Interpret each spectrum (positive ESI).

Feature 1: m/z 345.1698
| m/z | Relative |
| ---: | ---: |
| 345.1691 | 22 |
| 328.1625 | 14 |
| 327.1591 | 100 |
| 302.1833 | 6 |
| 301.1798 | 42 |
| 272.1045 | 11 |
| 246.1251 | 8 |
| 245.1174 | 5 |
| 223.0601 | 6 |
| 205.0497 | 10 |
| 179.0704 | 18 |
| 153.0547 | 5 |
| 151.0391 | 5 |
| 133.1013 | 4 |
Composition C20H25O5+; not identified further. (p = 1.00). Observed at 311 s.
Annotated peaks: 133.1013 C10H13+; 151.0391 C8H7O3+; 153.0547 C8H9O3+; 179.0704 C10H11O3+; 205.0497 C11H9O4+; 223.0601 C11H11O5+; 245.1174 C15H17O3+; 272.1045 C16H16O4+•; 301.1798 C19H25O3+; 327.1591 C20H23O4+; 345.1691 C20H25O5+ (precursor)

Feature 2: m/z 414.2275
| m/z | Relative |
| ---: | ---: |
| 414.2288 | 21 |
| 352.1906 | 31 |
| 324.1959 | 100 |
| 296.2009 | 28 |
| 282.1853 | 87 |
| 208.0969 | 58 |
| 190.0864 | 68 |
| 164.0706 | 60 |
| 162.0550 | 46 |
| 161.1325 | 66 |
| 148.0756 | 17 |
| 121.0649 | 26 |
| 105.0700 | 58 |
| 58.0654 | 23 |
Composition C24H32NO5+; not identified further. (p = 0.99). Observed at 311 s.
Annotated peaks: 58.0654 C3H8N+; 105.0700 C8H9+; 121.0649 C8H9O+; 148.0756 C9H10NO+; 161.1325 C12H17+; 162.0550 C9H8NO2+; 164.0706 C9H10NO2+; 190.0864 C11H12NO2+; 208.0969 C11H14NO3+; 282.1853 C19H24NO+; 296.2009 C20H26NO+; 324.1959 C21H26NO2+; 352.1906 C22H26NO3+; 414.2288 C24H32NO5+ (precursor)

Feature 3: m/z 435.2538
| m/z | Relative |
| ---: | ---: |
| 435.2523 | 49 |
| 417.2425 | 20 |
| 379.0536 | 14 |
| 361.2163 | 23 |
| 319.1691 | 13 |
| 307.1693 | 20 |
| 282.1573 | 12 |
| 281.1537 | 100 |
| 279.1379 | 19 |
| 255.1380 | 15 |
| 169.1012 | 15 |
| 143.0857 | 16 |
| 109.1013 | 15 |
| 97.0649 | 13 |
Tentative composition C28H35O4+. (p = 0.63). Observed at 311 s.
Annotated peaks: 97.0649 C6H9O+; 109.1013 C8H13+; 143.0857 C11H11+; 169.1012 C13H13+; 255.1380 C17H19O2+; 279.1379 C19H19O2+; 281.1537 C19H21O2+; 307.1693 C21H23O2+; 319.1691 C22H23O2+; 361.2163 C25H29O2+; 417.2425 C28H33O3+; 435.2523 C28H35O4+ (precursor)

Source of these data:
Species: Alternaria
Acquired on: Q Exactive
Time: 3 weeks
Method: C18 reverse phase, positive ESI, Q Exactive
Extract: ethyl acetate
Material: fungal culture extract
Title: Chemical and Genetic Fungal Diversity
Keywords: LCMS, ALTERNARIA
